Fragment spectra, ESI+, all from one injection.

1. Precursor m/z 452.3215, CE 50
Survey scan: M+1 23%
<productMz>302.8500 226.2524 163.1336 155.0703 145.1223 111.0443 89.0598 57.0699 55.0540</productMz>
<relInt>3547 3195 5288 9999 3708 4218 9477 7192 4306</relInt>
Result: The ion is C22H46NO8+. Confidence 1.00. It comes off at 1139 s.
Peak formulas, by exact mass: m/z 55.0540 C4H7+; m/z 57.0699 C4H9+; m/z 89.0598 C4H9O2+; m/z 111.0443 C6H7O2+; m/z 145.1223 C8H17O2+; m/z 155.0703 C8H11O3+; m/z 163.1336 C8H19O3+; m/z 226.2524 C15H32N+

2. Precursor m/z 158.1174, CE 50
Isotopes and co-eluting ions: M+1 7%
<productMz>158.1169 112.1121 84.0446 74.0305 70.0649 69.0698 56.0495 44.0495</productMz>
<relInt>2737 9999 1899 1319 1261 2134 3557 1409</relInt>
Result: Likely formula C8H15NO2 ([M+H]+, ion C8H16NO2+). Confidence 0.84. It comes off at 1140 s.
Structure candidates for C8H15NO2 [M+H]+, most likely first: 2-(ethenylamino)-4-methylpentanoic acid, C=CNC(CC(C)C)C(=O)O 0.19; 2-methyl-4-(2-methylpropyl)-1,3-oxazolidin-5-one, CC(C)CC1NC(C)OC1=O 0.09; 2-(pentylideneamino)propanoic acid, CCCCC=NC(C)C(=O)O 0.06; C=CNC(C(=O)O)C(C)CC (in silico) 0.05; not listed 0.61
Peak formulas, by exact mass: m/z 44.0495 C2H6N+; m/z 56.0495 C3H6N+; m/z 69.0698 C5H9+ (loss of C3H7NO2); m/z 70.0649 C4H8N+ (loss of C4H8O2); m/z 84.0446 C4H6NO+ (loss of C4H10O); m/z 112.1121 C7H14N+ (loss of CH2O2); m/z 158.1169 precursor

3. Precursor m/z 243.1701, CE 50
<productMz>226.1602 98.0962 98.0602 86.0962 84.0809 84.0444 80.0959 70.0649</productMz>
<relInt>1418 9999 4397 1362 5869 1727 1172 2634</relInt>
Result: The ion is C12H23N2O3+. Confidence 0.96. It comes off at 1140 s.
Peak formulas, by exact mass: m/z 70.0649 C4H8N+; m/z 84.0444 C4H6NO+; m/z 84.0809 C5H10N+; m/z 86.0962 C5H12N+; m/z 98.0602 C5H8NO+; m/z 98.0962 C6H12N+

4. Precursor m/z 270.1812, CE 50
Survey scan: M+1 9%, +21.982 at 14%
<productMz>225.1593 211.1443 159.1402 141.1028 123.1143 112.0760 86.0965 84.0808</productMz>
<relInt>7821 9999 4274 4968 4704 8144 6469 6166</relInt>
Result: The ion is C13H24N3O3+. Confidence 0.94. It comes off at 1140 s.
Peak formulas, by exact mass: m/z 84.0808 C5H10N+; m/z 86.0965 C5H12N+; m/z 112.0760 C6H10NO+; m/z 141.1028 C7H13N2O+; m/z 211.1443 C11H19N2O2+ (loss of C2H5NO); m/z 225.1593 C12H21N2O2+ (loss of CH3NO)

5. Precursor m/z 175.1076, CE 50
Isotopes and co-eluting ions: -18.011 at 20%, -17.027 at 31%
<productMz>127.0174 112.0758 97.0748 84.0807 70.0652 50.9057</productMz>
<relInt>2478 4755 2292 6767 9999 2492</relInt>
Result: The ion is C7H15N2O3+. Confidence 0.99. It comes off at 1140 s.
Structure candidates for C7H14N2O3 [M+H]+, most likely first: N-epsilon-Formyl-L-lysine, NC(CCCCNC=O)C(=O)O 0.19; not listed 0.81
Peak formulas, by exact mass: m/z 70.0652 C4H8N+; m/z 84.0807 C5H10N+ (loss of C2H5NO3); m/z 112.0758 C6H10NO+ (loss of CH5NO2)

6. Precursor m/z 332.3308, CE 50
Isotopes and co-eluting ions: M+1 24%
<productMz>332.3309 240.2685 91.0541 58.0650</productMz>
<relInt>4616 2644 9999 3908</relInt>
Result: [M]+ of C23H42N: Benzyl-dimethyl-tetradecylammonium, CCCCCCCCCCCCCC[N+](C)(C)Cc1ccccc1, or an isomer much like it. Confidence 0.97. It comes off at 1140 s.
Structure candidates for C23H42N [M]+, most likely first: Benzyl-dimethyl-tetradecylammonium, CCCCCCCCCCCCCC[N+](C)(C)Cc1ccccc1 0.97; not listed 0.03
Peak formulas, by exact mass: m/z 58.0650 C3H8N+; m/z 91.0541 C7H7+; m/z 240.2685 C16H34N+ (loss of C7H8); m/z 332.3309 precursor

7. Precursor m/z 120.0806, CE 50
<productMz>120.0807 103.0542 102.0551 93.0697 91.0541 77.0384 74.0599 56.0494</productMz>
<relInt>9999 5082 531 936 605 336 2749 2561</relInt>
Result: The ion is C8H10N+. Possibly formed in the source. Confidence 1.00. It comes off at 1140 s.
Peak formulas, by exact mass: m/z 56.0494 C3H6N+ (loss of C5H4); m/z 77.0384 C6H5+ (loss of C2H5N); m/z 91.0541 C7H7+ (loss of CH3N); m/z 93.0697 C7H9+ (loss of HCN); m/z 103.0542 C8H7+ (loss of NH3); m/z 120.0807 precursor

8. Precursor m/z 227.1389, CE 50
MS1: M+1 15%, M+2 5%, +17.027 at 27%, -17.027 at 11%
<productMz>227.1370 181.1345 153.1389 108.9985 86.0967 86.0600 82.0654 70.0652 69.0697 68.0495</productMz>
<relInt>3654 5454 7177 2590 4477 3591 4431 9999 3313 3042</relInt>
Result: Likely formula C11H18N2O3 ([M+H]+, ion C11H19N2O3+). Class: Carboxylic acids and derivatives. Confidence 0.93. It comes off at 1140 s.
Peak formulas, by exact mass: m/z 68.0495 C4H6N+; m/z 69.0697 C5H9+; m/z 70.0652 C4H8N+; m/z 82.0654 C5H8N+; m/z 86.0600 C4H8NO+; m/z 86.0967 C5H12N+; m/z 153.1389 C9H17N2+ (loss of C2H2O3); m/z 227.1370 precursor

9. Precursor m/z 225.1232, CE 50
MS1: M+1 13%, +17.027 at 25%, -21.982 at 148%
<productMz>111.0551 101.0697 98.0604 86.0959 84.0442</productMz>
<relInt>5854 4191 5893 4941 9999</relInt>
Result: The ion is C11H17N2O3+. Confidence 0.98. It comes off at 1140 s.
Peak formulas, by exact mass: m/z 84.0442 C4H6NO+; m/z 86.0959 C5H12N+; m/z 98.0604 C5H8NO+; m/z 111.0551 C5H7N2O+

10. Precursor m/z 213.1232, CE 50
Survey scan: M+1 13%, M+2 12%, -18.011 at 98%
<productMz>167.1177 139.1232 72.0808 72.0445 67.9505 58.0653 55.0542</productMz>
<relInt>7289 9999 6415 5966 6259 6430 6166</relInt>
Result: Likely formula C10H16N2O3 ([M+H]+, ion C10H17N2O3+). Class: Carboxylic acids and derivatives. Confidence 0.93. It comes off at 1141 s.
Peak formulas, by exact mass: m/z 55.0542 C4H7+; m/z 58.0653 C3H8N+; m/z 72.0445 C3H6NO+; m/z 72.0808 C4H10N+; m/z 139.1232 C8H15N2+ (loss of C2H2O3); m/z 167.1177 C9H15N2O+ (loss of CH2O2)

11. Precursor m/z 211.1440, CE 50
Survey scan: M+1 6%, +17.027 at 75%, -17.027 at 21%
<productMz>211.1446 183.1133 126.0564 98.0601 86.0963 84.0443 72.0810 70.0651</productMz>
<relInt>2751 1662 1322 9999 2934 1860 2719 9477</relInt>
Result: The ion is C11H19N2O2+. Class: Carboxylic acids and derivatives. Confidence 1.00. It comes off at 1141 s.
Peak formulas, by exact mass: m/z 70.0651 C4H8N+; m/z 72.0810 C4H10N+; m/z 84.0443 C4H6NO+; m/z 86.0963 C5H12N+; m/z 98.0601 C5H8NO+; m/z 183.1133 C9H15N2O2+ (loss of C2H4); m/z 211.1446 precursor

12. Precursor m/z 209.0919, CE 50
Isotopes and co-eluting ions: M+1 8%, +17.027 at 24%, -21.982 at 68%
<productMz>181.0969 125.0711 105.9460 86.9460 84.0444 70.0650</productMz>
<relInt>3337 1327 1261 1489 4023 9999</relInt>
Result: The ion is C10H13N2O3+. Confidence 1.00. It comes off at 1141 s.
Structure candidates, most likely first: 1,7-diazatricyclo[7.3.0.03,7]dodecane-2,6,8-trione, O=C1C2CCC(=O)N2C(=O)C2CCCN12 as [M+H]+ 0.21; Cyclo(Pro-Glu), O=C(O)CCC1NC(=O)C2CCCN2C1=O as [M+H-H2O]+ 0.10; PyroGlu-Pro, O=C1CCC(C(=O)N2CCCC2C(=O)O)N1 as [M+H-H2O]+ 0.06; not listed 0.63
Peak formulas, by exact mass: m/z 70.0650 C4H8N+; m/z 84.0444 C4H6NO+; m/z 125.0711 C6H9N2O+ (loss of C4H4O2); m/z 181.0969 C9H13N2O2+ (loss of CO)

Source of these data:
Species: Escherichia coli
Instrument: Thermo Orbitrap Exploris 240
Sample: material: culture supernatant; strain: clinical isolate; dose: 4x MIC; time: 0 h
Data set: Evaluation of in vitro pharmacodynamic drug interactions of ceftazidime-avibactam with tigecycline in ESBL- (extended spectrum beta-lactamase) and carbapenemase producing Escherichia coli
